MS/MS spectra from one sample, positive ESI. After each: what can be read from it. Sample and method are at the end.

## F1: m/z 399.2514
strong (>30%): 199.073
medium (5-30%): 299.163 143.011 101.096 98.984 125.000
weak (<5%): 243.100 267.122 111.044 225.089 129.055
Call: Tentative: Tri(butoxyethyl)phosphate (C18H39O7P, [M+H]+), C(CCC)OCCOP(=O)(OCCOCCCC)OCCOCCCC, or a close isomer. Retention time: 16.1 min.
Fragment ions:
98.984 H4O4P+
101.096 C6H13O+
125.000 C2H6O4P+
143.011 C2H8O5P+
199.073 C6H16O5P+
225.089 C8H18O5P+
243.100 C8H20O6P+
299.163 C12H28O6P+

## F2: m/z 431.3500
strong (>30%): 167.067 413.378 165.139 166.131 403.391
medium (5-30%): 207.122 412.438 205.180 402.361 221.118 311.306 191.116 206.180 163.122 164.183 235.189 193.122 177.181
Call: Unassigned. Retention time: 16.0 min.

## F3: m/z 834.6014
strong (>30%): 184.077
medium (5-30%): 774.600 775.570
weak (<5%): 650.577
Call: Ion C48H85NO8P+, likely [M+H]+ of C48H84NO8P; structure open. Confidence 0.90. Retention time: 20.2 min.
Fragment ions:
184.077 C12H10NO+

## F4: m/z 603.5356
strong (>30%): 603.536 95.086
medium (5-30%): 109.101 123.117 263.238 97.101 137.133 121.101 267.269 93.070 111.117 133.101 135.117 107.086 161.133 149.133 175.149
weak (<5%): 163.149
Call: Ion C39H71O4+, likely [M+H-H2O]+ of C39H72O5; structure open. Confidence 0.92. Retention time: 17.4 min.
Fragment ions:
93.070 C7H9+
95.086 C7H11+
97.101 C7H13+
107.086 C8H11+
109.101 C8H13+
111.117 C8H15+
121.101 C9H13+
123.117 C9H15+
133.101 C10H13+
135.117 C10H15+
137.133 C10H17+
149.133 C11H17+
161.133 C12H17+
163.149 C12H19+
175.149 C13H19+
263.238 C18H31O+
267.269 C18H35O+
603.536 C39H71O4+ precursor

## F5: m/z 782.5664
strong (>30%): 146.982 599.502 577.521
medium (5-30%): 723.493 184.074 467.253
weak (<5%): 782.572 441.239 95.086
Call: Lipid PC 34:1 (C42H82NO8P, [M+Na]+); chains and positions are not fixed. Confidence 0.97. Retention time: 20.5 min.
Fragment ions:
146.982 C2H5NaO4P+
467.253 C23H41NaO6P+
577.521 C37H69O4+
723.493 C39H73NaO8P+ (loss of C3H9N)
782.572 C42H82NNaO8P+ precursor

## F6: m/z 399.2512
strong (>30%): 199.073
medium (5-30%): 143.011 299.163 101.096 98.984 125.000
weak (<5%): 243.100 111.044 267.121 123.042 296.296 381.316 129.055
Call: Formula C18H39O7P, ion [M+H]+. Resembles Tri(butoxyethyl)phosphate (CCCCOCCOP(=O)(OCCOCCCC)OCCOCCCC) but not peak for peak; possibly an isomer. Retention time: 15.2 min.
Fragment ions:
98.984 H4O4P+
101.096 C6H13O+
125.000 C2H6O4P+
143.011 C2H8O5P+
199.073 C6H16O5P+
243.100 C8H20O6P+
299.163 C12H28O6P+

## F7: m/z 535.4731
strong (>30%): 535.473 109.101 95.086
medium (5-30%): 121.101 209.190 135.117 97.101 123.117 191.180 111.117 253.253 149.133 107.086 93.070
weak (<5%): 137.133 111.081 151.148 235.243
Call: Composition C34H63O4+; not identified further. Confidence 0.95. Retention time: 18.0 min.
Fragment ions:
93.070 C7H9+
95.086 C7H11+
97.101 C7H13+
107.086 C8H11+
109.101 C8H13+
111.081 C7H11O+
111.117 C8H15+
121.101 C9H13+
123.117 C9H15+
135.117 C10H15+
137.133 C10H17+
149.133 C11H17+
151.148 C11H19+
191.180 C14H23+
209.190 C14H25O+
235.243 C17H31+
253.253 C17H33O+
535.473 C34H63O4+ precursor

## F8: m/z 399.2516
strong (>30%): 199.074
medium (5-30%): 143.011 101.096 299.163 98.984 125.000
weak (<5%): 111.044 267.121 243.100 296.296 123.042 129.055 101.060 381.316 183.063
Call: Level 3: C18H39O7P | [M+H]+ | Tri(butoxyethyl)phosphate or isomer | O(CCCC)CCOP(=O)(OCCOCCCC)OCCOCCCC. Retention time: 16.5 min.
Fragment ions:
125.000 C2H6O4P+
143.011 C2H8O5P+
199.074 C6H16O5P+
243.100 C8H20O6P+
299.163 C12H28O6P+

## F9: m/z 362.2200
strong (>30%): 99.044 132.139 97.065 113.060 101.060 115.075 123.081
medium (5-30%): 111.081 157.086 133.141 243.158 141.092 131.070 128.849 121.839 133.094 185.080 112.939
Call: Composition C17H32NO7+; not identified further. Confidence 0.97. Retention time: 15.4 min.
Fragment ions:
97.065 C6H9O+
99.044 C5H7O2+
101.060 C5H9O2+
111.081 C7H11O+
113.060 C6H9O2+
115.075 C6H11O2+
123.081 C8H11O+
131.070 C6H11O3+
141.092 C8H13O2+
157.086 C8H13O3+
243.158 C13H23O4+

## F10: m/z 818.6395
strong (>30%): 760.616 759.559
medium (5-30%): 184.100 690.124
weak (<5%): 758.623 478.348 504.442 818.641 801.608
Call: No confident match or formula. Retention time: 20.3 min.

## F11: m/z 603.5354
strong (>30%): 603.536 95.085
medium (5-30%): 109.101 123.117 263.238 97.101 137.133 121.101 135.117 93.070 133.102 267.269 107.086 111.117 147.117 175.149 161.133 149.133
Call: Ion C39H71O4+, likely [M+H-H2O]+ of C39H72O5; structure open. Confidence 0.92. Retention time: 17.2 min.
Fragment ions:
93.070 C7H9+
95.085 C7H11+
97.101 C7H13+
107.086 C8H11+
109.101 C8H13+
111.117 C8H15+
121.101 C9H13+
123.117 C9H15+
133.102 C10H13+
135.117 C10H15+
137.133 C10H17+
147.117 C11H15+
149.133 C11H17+
161.133 C12H17+
175.149 C13H19+
263.238 C18H31O+
267.269 C18H35O+
603.536 C39H71O4+ precursor

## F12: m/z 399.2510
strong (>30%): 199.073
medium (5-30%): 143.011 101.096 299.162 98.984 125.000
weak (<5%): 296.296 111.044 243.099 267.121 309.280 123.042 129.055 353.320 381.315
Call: [M+H]+ of C18H39O7P. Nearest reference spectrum Tri(butoxyethyl)phosphate, CCCCOCCOP(=O)(OCCOCCCC)OCCOCCCC; the fit is partial, so an isomer is as likely. Retention time: 17.7 min.
Fragment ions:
125.000 C2H6O4P+
143.011 C2H8O5P+
199.073 C6H16O5P+
243.099 C8H20O6P+
299.162 C12H28O6P+

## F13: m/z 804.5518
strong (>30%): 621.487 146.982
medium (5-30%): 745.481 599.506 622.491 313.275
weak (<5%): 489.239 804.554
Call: Ion C44H80NNaO8P+, likely [M+Na]+ of C44H80NO8P; structure open. Likely class: Glycerophospholipids. Confidence 0.95. Retention time: 18.6 min.
Fragment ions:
146.982 C2H5NaO4P+
313.275 C19H37O3+
489.239 C25H39NaO6P+
599.506 C39H67O4+
745.481 C41H71NaO8P+ (loss of C3H9N)
804.554 C44H80NNaO8P+ precursor

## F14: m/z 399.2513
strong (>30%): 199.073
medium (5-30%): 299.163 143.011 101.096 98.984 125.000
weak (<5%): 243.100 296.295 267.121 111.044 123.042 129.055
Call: Level 3: C18H39O7P | [M+H]+ | Tri(butoxyethyl)phosphate or isomer | CCCCOCCOP(=O)(OCCOCCCC)OCCOCCCC. Retention time: 16.9 min.
Fragment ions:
98.984 H4O4P+
101.096 C6H13O+
125.000 C2H6O4P+
143.011 C2H8O5P+
199.073 C6H16O5P+
243.100 C8H20O6P+
299.163 C12H28O6P+

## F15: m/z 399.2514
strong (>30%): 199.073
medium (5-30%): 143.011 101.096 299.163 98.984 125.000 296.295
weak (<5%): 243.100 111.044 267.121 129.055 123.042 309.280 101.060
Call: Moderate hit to Tri(butoxyethyl)phosphate, C(C)CCOCCOP(=O)(OCCOCCCC)OCCOCCCC; C18H39O7P as [M+H]+. The formula is firmer than the structure. Retention time: 16.4 min.
Fragment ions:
125.000 C2H6O4P+
143.011 C2H8O5P+
199.073 C6H16O5P+
243.100 C8H20O6P+
299.163 C12H28O6P+

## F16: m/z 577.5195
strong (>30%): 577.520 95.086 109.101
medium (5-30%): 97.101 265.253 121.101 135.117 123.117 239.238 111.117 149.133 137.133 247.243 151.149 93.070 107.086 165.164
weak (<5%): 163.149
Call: Composition C37H69O4+; not identified further. Confidence 1.00. Retention time: 16.7 min.
Fragment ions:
93.070 C7H9+
95.086 C7H11+
97.101 C7H13+
107.086 C8H11+
109.101 C8H13+
111.117 C8H15+
121.101 C9H13+
123.117 C9H15+
135.117 C10H15+
137.133 C10H17+
149.133 C11H17+
151.149 C11H19+
163.149 C12H19+
165.164 C12H21+
239.238 C16H31O+
247.243 C18H31+
265.253 C18H33O+
577.520 C37H69O4+ precursor

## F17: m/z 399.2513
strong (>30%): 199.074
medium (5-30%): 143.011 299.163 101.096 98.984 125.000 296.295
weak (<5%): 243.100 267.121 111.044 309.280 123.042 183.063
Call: C18H39O7P, [M+H]+: Tri(butoxyethyl)phosphate or an isomer (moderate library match). C(COCCCC)OP(=O)(OCCOCCCC)OCCOCCCC. Retention time: 17.5 min.
Fragment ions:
125.000 C2H6O4P+
143.011 C2H8O5P+
199.074 C6H16O5P+
243.100 C8H20O6P+
299.163 C12H28O6P+

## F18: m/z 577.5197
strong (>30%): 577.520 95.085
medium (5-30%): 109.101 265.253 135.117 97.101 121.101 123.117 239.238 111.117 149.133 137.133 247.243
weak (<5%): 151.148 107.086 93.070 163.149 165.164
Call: Composition C37H69O4+; not identified further. Confidence 1.00. Retention time: 16.8 min.
Fragment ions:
93.070 C7H9+
95.085 C7H11+
97.101 C7H13+
107.086 C8H11+
109.101 C8H13+
111.117 C8H15+
121.101 C9H13+
123.117 C9H15+
135.117 C10H15+
137.133 C10H17+
149.133 C11H17+
151.148 C11H19+
163.149 C12H19+
165.164 C12H21+
239.238 C16H31O+
247.243 C18H31+
265.253 C18H33O+
577.520 C37H69O4+ precursor

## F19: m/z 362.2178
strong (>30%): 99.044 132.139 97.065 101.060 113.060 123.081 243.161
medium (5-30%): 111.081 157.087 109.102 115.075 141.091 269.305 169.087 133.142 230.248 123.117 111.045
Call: Composition C17H32NO7+; not identified further. Confidence 0.97. Retention time: 15.6 min.
Fragment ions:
97.065 C6H9O+
99.044 C5H7O2+
101.060 C5H9O2+
109.102 C8H13+
111.045 C6H7O2+
111.081 C7H11O+
113.060 C6H9O2+
115.075 C6H11O2+
123.081 C8H11O+
123.117 C9H15+
141.091 C8H13O2+
157.087 C8H13O3+
169.087 C9H13O3+
230.248 C14H32NO+

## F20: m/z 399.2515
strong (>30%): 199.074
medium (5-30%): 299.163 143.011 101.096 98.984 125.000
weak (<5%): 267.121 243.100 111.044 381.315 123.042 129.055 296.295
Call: Formula C18H39O7P, ion [M+H]+. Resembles Tri(butoxyethyl)phosphate (CCCCOCCOP(=O)(OCCOCCCC)OCCOCCCC) but not peak for peak; possibly an isomer. Retention time: 15.6 min.
Fragment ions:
98.984 H4O4P+
101.096 C6H13O+
125.000 C2H6O4P+
143.011 C2H8O5P+
199.074 C6H16O5P+
243.100 C8H20O6P+
299.163 C12H28O6P+

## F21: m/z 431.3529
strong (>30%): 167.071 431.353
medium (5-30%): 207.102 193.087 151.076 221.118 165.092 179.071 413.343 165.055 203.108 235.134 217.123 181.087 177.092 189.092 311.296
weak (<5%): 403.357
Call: Composition C28H47O3+; not identified further. Confidence 0.99. Retention time: 15.8 min.
Fragment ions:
151.076 C9H11O2+
165.055 C9H9O3+
165.092 C10H13O2+
167.071 C9H11O3+
177.092 C11H13O2+
179.071 C10H11O3+
181.087 C10H13O3+
189.092 C12H13O2+
193.087 C11H13O3+
203.108 C13H15O2+
207.102 C12H15O3+
217.123 C14H17O2+
221.118 C13H17O3+
235.134 C14H19O3+
311.296 C20H39O2+
413.343 C28H45O2+ (loss of H2O)
431.353 C28H47O3+ precursor

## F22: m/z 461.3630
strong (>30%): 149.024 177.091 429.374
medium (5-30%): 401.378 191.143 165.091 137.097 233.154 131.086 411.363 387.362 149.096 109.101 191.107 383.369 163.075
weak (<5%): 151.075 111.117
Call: Best ion formula, uncertain: C29H49O4+. Confidence 0.83. Retention time: 16.2 min.
Fragment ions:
109.101 C8H13+
111.117 C8H15+
131.086 C10H11+
137.097 C9H13O+
149.024 C8H5O3+
149.096 C10H13O+
151.075 C9H11O2+
163.075 C10H11O2+
165.091 C10H13O2+
177.091 C11H13O2+
191.107 C12H15O2+
191.143 C13H19O+
233.154 C15H21O2+
383.369 C28H47+ (loss of CH2O4)
387.362 C27H47O+ (loss of C2H2O3)

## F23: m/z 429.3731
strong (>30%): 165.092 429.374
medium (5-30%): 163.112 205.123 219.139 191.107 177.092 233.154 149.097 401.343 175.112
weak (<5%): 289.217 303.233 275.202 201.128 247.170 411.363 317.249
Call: Composition C29H49O2+; not identified further. Confidence 0.98. Retention time: 16.0 min.
Fragment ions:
149.097 C10H13O+
163.112 C11H15O+
165.092 C10H13O2+
175.112 C12H15O+
177.092 C11H13O2+
191.107 C12H15O2+
205.123 C13H17O2+
219.139 C14H19O2+
233.154 C15H21O2+
289.217 C19H29O2+
303.233 C20H31O2+
401.343 C27H45O2+ (loss of C2H4)
429.374 C29H49O2+ precursor

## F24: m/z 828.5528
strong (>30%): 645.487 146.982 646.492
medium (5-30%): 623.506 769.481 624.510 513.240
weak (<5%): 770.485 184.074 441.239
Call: Ion C46H80NNaO8P+, likely [M+Na]+ of C46H80NO8P; structure open. Confidence 0.96. Retention time: 18.2 min.
Fragment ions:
146.982 C2H5NaO4P+
513.240 C27H39NaO6P+
623.506 C41H67O4+
769.481 C43H71NaO8P+ (loss of C3H9N)

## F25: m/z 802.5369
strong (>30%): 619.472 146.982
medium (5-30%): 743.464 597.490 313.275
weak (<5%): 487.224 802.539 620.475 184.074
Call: Ion C44H78NNaO8P+, likely [M+Na]+ of C44H78NO8P; structure open. Confidence 0.99. Retention time: 17.3 min.
Fragment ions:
146.982 C2H5NaO4P+
313.275 C19H37O3+
487.224 C25H37NaO6P+
597.490 C39H65O4+
743.464 C41H69NaO8P+ (loss of C3H9N)
802.539 C44H78NNaO8P+ precursor

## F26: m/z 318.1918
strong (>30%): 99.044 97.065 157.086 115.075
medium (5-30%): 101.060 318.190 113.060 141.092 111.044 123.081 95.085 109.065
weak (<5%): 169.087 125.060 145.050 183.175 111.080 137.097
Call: Ion C15H28NO6+, likely [M+NH4]+ of C15H24O6; structure open. Confidence 0.93. Retention time: 15.7 min.
Fragment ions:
95.085 C7H11+
97.065 C6H9O+
99.044 C5H7O2+
101.060 C5H9O2+
109.065 C7H9O+
111.044 C6H7O2+
111.080 C7H11O+
113.060 C6H9O2+
115.075 C6H11O2+
123.081 C8H11O+
125.060 C7H9O2+
141.092 C8H13O2+
145.050 C6H9O4+
157.086 C8H13O3+
169.087 C9H13O3+
183.175 C12H23O+
318.190 C15H28NO6+ precursor

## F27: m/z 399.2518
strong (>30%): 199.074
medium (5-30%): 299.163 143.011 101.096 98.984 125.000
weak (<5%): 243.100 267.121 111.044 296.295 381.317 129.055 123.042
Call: Tentative: Tri(butoxyethyl)phosphate (C18H39O7P, [M+H]+), CCCCOCCOP(=O)(OCCOCCCC)OCCOCCCC, or a close isomer. Retention time: 15.4 min.
Fragment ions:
98.984 H4O4P+
101.096 C6H13O+
125.000 C2H6O4P+
143.011 C2H8O5P+
199.074 C6H16O5P+
243.100 C8H20O6P+
299.163 C12H28O6P+

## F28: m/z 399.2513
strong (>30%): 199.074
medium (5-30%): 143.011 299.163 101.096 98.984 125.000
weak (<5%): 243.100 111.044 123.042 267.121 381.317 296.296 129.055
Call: Formula C18H39O7P, ion [M+H]+. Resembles Tri(butoxyethyl)phosphate (C(CCC)OCCOP(=O)(OCCOCCCC)OCCOCCCC) but not peak for peak; possibly an isomer. Retention time: 15.8 min.
Fragment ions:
98.984 H4O4P+
101.096 C6H13O+
125.000 C2H6O4P+
143.011 C2H8O5P+
199.074 C6H16O5P+
243.100 C8H20O6P+
299.163 C12H28O6P+

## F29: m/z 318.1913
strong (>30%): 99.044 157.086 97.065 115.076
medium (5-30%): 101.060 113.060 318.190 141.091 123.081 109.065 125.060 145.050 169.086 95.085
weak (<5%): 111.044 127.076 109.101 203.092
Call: Composition C15H28NO6+; not identified further. Confidence 0.99. Retention time: 15.5 min.
Fragment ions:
95.085 C7H11+
97.065 C6H9O+
99.044 C5H7O2+
101.060 C5H9O2+
109.065 C7H9O+
111.044 C6H7O2+
113.060 C6H9O2+
115.076 C6H11O2+
123.081 C8H11O+
125.060 C7H9O2+
127.076 C7H11O2+
141.091 C8H13O2+
145.050 C6H9O4+
157.086 C8H13O3+
169.086 C9H13O3+
318.190 C15H28NO6+ precursor

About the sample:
Organism or sample type: Homo sapiens
MS platform: LTQ Velos ETD
This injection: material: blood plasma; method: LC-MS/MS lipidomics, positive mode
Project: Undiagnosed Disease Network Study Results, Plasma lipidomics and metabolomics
